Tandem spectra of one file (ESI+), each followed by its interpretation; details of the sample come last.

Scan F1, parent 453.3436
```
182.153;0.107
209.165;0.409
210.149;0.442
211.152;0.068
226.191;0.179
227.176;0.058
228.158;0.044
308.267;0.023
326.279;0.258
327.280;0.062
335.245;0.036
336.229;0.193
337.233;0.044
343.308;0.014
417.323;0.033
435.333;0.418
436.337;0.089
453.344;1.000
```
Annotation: Ion formula C24H45N4O4+; adduct and structure open. Likely class: Lactams. Retention time: 3.3 min.
Peaks:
  453.344 precursor
  435.333 C24H43N4O3+
  417.323 C24H41N4O2+
  336.229 C18H30N3O3+
  326.279 C18H36N3O2+
  226.191 C12H24N3O+
  210.149 C12H20NO2+
  209.165 C12H21N2O+

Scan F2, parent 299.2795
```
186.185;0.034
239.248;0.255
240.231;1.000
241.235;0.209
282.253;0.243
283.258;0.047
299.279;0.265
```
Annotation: Formula only (level 4): C16H34N4O, [M+H]+. Retention time: 5.0 min.
Peaks:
  299.279 precursor
  282.253 C16H32N3O+
  240.231 C15H30NO+
  239.248 C15H31N2+

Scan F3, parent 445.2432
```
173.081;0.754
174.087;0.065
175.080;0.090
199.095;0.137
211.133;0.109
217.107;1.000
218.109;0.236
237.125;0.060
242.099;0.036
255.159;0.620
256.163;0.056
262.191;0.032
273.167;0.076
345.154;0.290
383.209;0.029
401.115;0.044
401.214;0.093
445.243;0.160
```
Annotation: Ion formula C22H37O9+; adduct and structure open. Another ion of the same compound would help confirm this. Retention time: 5.8 min.
Peaks:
  445.243 precursor
  345.154 C16H25O8+
  255.159 C14H23O4+
  217.107 C10H17O5+
  211.133 C12H19O3+
  199.095 C10H15O4+
  173.081 C8H13O4+

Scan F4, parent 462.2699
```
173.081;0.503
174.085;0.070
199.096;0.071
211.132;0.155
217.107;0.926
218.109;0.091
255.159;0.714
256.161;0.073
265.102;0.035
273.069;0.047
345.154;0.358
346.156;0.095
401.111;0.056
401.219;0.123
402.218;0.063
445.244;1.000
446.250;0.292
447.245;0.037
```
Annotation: Likely formula C22H36O9 ([M+NH4]+, ion C22H40NO9+). Likely class: Carboxylic acids and derivatives. Retention time: 5.8 min.
Peaks:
  445.244 C22H37O9+
  345.154 C16H25O8+
  255.159 C14H23O4+
  217.107 C10H17O5+
  211.132 C12H19O3+
  199.096 C10H15O4+
  173.081 C8H13O4+

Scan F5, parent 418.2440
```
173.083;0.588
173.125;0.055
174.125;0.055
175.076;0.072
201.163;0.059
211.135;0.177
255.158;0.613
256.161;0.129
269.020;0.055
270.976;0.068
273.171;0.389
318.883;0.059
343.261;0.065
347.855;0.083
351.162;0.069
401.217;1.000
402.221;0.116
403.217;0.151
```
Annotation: Ion formula C20H36NO8+; adduct and structure open. Retention time: 5.9 min.
Peaks:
  401.217 C20H33O8+
  273.171 C14H25O5+
  255.158 C14H23O4+
  211.135 C15H17N+•
  201.163 C15H21+
  175.076 C11H11O2+
  173.083 C11H11NO+•

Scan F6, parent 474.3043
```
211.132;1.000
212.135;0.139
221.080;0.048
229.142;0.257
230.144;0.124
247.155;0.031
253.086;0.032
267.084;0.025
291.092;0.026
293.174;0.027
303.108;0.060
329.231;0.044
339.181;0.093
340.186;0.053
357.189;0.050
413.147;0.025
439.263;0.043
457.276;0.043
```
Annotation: Likely formula C24H40O8 ([M+NH4]+, ion C24H44NO8+). Retention time: 6.8 min.
Peaks:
  357.189 C18H29O7+
  329.231 C18H33O5+
  303.108 C13H19O8+
  221.080 C12H13O4+
  211.132 C12H19O3+

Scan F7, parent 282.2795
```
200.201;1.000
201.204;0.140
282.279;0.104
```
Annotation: Ion formula C18H36NO+; adduct and structure open. Retention time: 7.8 min.
Peaks:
  282.279 precursor
  200.201 C12H26NO+

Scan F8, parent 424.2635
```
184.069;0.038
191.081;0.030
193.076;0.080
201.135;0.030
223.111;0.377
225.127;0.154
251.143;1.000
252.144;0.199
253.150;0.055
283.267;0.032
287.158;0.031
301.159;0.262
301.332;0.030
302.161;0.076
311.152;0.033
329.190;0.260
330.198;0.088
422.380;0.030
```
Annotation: Likely formula C30H30O ([M+NH4]+, ion C30H34NO+). Retention time: 8.1 min.
Peaks:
  329.190 C24H25O+
  301.159 C22H21O+
  251.143 C18H19O+
  225.127 C16H17O+
  223.111 C16H15O+
Possible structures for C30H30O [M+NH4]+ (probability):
  2,4,6-tris(1-phenylethyl)phenol, CC(c1ccccc1)c1cc(C(C)c2ccccc2)c(O)c(C(C)c2ccccc2)c1 0.29
  2,3,6-tris(1-phenylethyl)phenol, CC(c1ccccc1)c1ccc(C(C)c2ccccc2)c(C(C)c2ccccc2)c1O 0.08
  2,4,5-tris(1-phenylethyl)phenol, CC(c1ccccc1)c1cc(C(C)c2ccccc2)c(C(C)c2ccccc2)cc1O 0.07
  not listed 0.56

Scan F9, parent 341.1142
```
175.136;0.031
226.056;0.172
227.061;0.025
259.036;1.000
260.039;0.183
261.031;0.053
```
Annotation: Likely formula C19H20N2S2 ([M+H]+, ion C19H21N2S2+). Likely class: Benzothiazoles. Retention time: 8.1 min.
Peaks:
  259.036 C13H11N2S2+
  226.056 C13H10N2S+•

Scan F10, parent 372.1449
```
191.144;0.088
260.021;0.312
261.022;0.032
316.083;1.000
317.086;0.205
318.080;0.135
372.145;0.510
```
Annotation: Likely formula C21H25NOS2 ([M+H]+, ion C21H26NOS2+). Likely class: Benzothiazoles. Retention time: 8.3 min.
Peaks:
  372.145 precursor
  316.083 C17H18NOS2+
  191.144 C13H19O+
Possible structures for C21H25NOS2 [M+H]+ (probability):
  CC(C)(C)c1cc(Sc2nc3ccccc3s2)cc(C(C)(C)C)c1O (in silico) 0.19
  CC(C)(C)c1cc(Sc2nc3ccccc3s2)c(O)c(C(C)(C)C)c1 (in silico) 0.04
  not listed 0.77

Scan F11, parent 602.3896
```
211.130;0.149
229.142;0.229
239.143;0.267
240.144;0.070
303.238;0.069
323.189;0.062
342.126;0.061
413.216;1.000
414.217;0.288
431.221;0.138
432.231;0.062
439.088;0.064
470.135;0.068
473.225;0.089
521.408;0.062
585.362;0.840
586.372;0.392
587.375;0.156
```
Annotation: Formula only (level 4): C30H53N5O6, [M+Na]+. Retention time: 8.3 min.
Peaks:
  586.372 C30H51N4NaO6+•
  585.362 C30H50N4NaO6+
  521.408 C29H53N4O4+
  413.216 C20H30N4NaO4+
  303.238 C14H31N4O3+
  239.143 C17H19O+
  229.142 C11H18N4Na+
  211.130 C10H20NaO3+

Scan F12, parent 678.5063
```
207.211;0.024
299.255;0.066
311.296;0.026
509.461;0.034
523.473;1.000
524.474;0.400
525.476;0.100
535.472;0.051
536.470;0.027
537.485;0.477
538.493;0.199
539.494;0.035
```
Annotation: Lipid: PE 31:0 (C36H72NO8P, [M+H]+). Retention time: 8.7 min.
Peaks:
  537.485 C34H65O4+
  535.472 C34H63O4+
  523.473 C33H63O4+

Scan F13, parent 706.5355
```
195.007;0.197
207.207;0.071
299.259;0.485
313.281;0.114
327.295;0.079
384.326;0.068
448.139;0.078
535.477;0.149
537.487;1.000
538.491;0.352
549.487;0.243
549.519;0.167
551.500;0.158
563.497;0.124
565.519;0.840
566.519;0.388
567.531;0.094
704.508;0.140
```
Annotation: phosphatidylethanolamine; PE 33:0; C38H76NO8P; [M+H]+. Sum composition; the individual chains are not resolved. Retention time: 8.8 min.
Peaks:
  565.519 C36H69O4+
  549.487 C35H65O4+
  537.487 C34H65O4+
  384.326 C26H42NO+
  299.259 C18H35O3+

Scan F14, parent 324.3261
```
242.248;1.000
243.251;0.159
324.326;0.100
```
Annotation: Likely formula C21H41NO ([M+H]+, ion C21H42NO+). Retention time: 8.8 min.
Peaks:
  324.326 precursor
  242.248 C15H32NO+
Possible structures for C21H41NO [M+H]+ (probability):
  CCCCCCCCCCCCCCC(=O)NC1CCCCC1 (in silico) 0.10
  not listed 0.90

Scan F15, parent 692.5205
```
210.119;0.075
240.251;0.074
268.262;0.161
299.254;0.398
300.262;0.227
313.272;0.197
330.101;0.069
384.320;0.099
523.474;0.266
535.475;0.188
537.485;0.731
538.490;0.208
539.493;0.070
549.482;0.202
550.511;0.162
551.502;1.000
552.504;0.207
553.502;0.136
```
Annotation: Level 3: PE 32:0 | C37H74NO8P | [M+H]+. Only the total of carbons and double bonds is known. Retention time: 8.9 min.
Peaks:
  551.502 C35H67O4+
  537.485 C34H65O4+
  523.474 C36H61NO+•
  268.262 C17H34NO+

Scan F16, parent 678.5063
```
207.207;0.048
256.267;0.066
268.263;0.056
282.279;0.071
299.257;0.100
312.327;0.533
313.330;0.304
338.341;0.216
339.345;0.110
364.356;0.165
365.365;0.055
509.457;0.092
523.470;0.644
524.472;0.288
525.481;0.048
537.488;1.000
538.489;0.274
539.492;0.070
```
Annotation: Level 3: PE 31:0 | C36H72NO8P | [M+H]+. Retention time: 9.2 min.
Peaks:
  537.488 C34H65O4+
  523.470 C33H63O4+
  509.457 C32H61O4+
  364.356 C24H46NO+
  338.341 C22H44NO+
  312.327 C20H42NO+
  299.257 C18H35O3+
  282.279 C18H36NO+
  268.263 C17H34NO+

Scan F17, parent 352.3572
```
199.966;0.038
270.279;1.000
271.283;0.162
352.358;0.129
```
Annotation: Likely formula C23H45NO ([M+H]+, ion C23H46NO+). Retention time: 9.3 min.
Peaks:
  352.358 precursor
  270.279 C17H36NO+
Possible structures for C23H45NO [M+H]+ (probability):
  N-cyclohexylheptadecanamide, CCCCCCCCCCCCCCCCC(=O)NC1CCCCC1 0.25
  CCCCCCCCCCCCCCCC(=O)N(C)C1CCCCC1 (in silico) 0.04
  not listed 0.71

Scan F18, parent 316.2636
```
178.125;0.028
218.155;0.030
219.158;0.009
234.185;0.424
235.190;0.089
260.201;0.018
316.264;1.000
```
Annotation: Likely formula C21H33NO ([M+H]+, ion C21H34NO+). Retention time: 9.4 min.
Peaks:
  316.264 precursor
  260.201 C17H26NO+
  234.185 C15H24NO+
  218.155 C14H20NO+
Possible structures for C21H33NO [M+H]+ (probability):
  2,6-ditert-butyl-4-(cyclohexyliminomethyl)phenol, CC(C)(C)c1cc(C=NC2CCCCC2)cc(C(C)(C)C)c1O 0.28
  2,4-ditert-butyl-6-(cyclohexyliminomethyl)phenol, CC(C)(C)c1cc(C=NC2CCCCC2)c(O)c(C(C)(C)C)c1 0.26
  not listed 0.46

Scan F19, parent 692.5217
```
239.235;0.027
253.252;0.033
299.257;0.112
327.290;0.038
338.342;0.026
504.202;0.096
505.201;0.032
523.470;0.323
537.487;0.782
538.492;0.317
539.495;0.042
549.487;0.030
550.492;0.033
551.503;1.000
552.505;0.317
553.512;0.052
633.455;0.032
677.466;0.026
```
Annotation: PE 32:0, C37H74NO8P, [M+H]+; phosphatidylethanolamine by its class-specific fragments. Retention time: 9.6 min.
Peaks:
  551.503 C35H67O4+
  537.487 C34H65O4+
  523.470 C33H63O4+
  299.257 C18H35O3+

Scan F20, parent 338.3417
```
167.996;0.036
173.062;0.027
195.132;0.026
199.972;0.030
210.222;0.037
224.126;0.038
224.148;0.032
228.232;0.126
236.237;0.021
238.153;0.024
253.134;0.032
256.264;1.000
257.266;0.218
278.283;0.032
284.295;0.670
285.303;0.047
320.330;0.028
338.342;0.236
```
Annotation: Likely formula C22H43NO ([M+H]+, ion C22H44NO+). Retention time: 9.6 min.
Peaks:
  338.342 precursor
  284.295 C18H38NO+
  256.264 C16H34NO+
  228.232 C14H30NO+
Possible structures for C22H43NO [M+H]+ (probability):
  N-cyclohexylhexadecanamide, CCCCCCCCCCCCCCCC(=O)NC1CCCCC1 0.21
  not listed 0.79

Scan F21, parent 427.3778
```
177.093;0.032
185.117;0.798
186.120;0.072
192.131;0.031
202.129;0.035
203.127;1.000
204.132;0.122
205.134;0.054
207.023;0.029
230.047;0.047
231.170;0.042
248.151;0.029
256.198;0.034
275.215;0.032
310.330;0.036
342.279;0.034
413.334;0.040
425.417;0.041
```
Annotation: Likely formula C26H50O4 ([M+H]+, ion C26H51O4+). Likely class: Fatty Acyls. Retention time: 10.1 min.
Peaks:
  203.127 C10H19O4+
  185.117 C10H17O3+
Possible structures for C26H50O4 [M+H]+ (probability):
  Dioctyl sebacate, CCCCCCCCOC(=O)CCCCCCCCC(=O)OCCCCCCCC 0.30
  10-O-octan-2-yl 1-O-octyl decanedioate, CCCCCCCCOC(=O)CCCCCCCCC(=O)OC(C)CCCCCC 0.05
  not listed 0.65

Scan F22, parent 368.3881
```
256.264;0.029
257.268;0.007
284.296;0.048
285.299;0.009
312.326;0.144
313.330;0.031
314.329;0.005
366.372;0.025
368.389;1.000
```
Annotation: Likely formula C24H49NO ([M+H]+, ion C24H50NO+). Likely class: Fatty Acyls. Retention time: 10.2 min.
Peaks:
  368.389 precursor
  312.326 C20H42NO+
  284.296 C18H38NO+
  256.264 C16H34NO+

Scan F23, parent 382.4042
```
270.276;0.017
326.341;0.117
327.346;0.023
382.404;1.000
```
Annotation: Likely formula C25H51NO ([M+H]+, ion C25H52NO+). Retention time: 10.5 min.
Peaks:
  382.404 precursor
  326.341 C21H44NO+

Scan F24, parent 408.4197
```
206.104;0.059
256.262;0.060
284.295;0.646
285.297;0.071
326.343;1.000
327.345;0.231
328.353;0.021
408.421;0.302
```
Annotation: Likely formula C27H53NO ([M+H]+, ion C27H54NO+). Likely class: Fatty Acyls. Retention time: 10.5 min.
Peaks:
  408.421 precursor
  326.343 C21H44NO+
  284.295 C18H38NO+
  256.262 C16H34NO+

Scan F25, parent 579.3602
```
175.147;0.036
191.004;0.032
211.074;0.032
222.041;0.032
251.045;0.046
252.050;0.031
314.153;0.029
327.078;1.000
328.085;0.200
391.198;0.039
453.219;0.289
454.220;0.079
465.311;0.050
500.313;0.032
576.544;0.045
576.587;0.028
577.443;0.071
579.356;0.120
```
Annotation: Ion formula C36H52O4P+; adduct and structure open. Likely class: Organic phosphoric acids and derivatives. Retention time: 10.5 min.
Peaks:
  579.356 precursor
  465.311 C27H46O4P+
  453.219 C27H34O4P+
  328.085 C18H17O4P+•
  327.078 C18H16O4P+

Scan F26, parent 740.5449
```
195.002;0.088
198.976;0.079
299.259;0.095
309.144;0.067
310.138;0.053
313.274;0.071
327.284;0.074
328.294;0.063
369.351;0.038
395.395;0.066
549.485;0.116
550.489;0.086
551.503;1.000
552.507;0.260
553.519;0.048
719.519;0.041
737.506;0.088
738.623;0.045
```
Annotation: PG 32:0, C38H75O10P, [M+NH4]+; phosphatidylglycerol (or its isomer BMP) by its class-specific fragments. Retention time: 10.6 min.
Peaks:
  553.519 C35H69O4+
  551.503 C35H67O4+
  549.485 C35H65O4+
  313.274 C19H37O3+
  309.144 C13H26O6P+
  299.259 C18H35O3+

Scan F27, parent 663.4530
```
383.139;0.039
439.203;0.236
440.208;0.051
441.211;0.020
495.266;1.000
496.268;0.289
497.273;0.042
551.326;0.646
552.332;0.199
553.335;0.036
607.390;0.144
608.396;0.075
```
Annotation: Level 2: Tris(2,4-di-tert-butylphenyl)phosphate | C42H63O4P | [M+H]+ | P(=O)(Oc1ccc(C(C)(C)C)cc1C(C)(C)C)(Oc1ccc(C(C)(C)C)cc1C(C)(C)C)Oc1ccc(C(C)(C)C)cc1C(C)(C)C. Class: Organic acids and derivatives / Organic phosphoric acids and derivatives. Retention time: 11.3 min.
Peaks:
  607.390 C38H56O4P+
  551.326 C34H48O4P+
  495.266 C30H40O4P+
  439.203 C26H32O4P+
  383.139 C22H24O4P+

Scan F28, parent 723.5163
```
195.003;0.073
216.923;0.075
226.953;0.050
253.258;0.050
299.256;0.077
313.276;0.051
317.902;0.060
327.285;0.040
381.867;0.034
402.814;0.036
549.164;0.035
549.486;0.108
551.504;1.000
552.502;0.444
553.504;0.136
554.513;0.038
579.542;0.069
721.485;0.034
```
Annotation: Likely formula C38H75O10P ([M+H]+, ion C38H76O10P+). Likely class: Glycerophospholipids. Retention time: 12.1 min.
Peaks:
  551.504 C35H67O4+
  549.486 C35H65O4+

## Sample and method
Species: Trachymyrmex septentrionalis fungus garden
MS platform: maXis
Method: C18 reversed phase, ESI, maXis Q-TOF
Extract: dichloromethane/methanol
Material: fungus garden
Study: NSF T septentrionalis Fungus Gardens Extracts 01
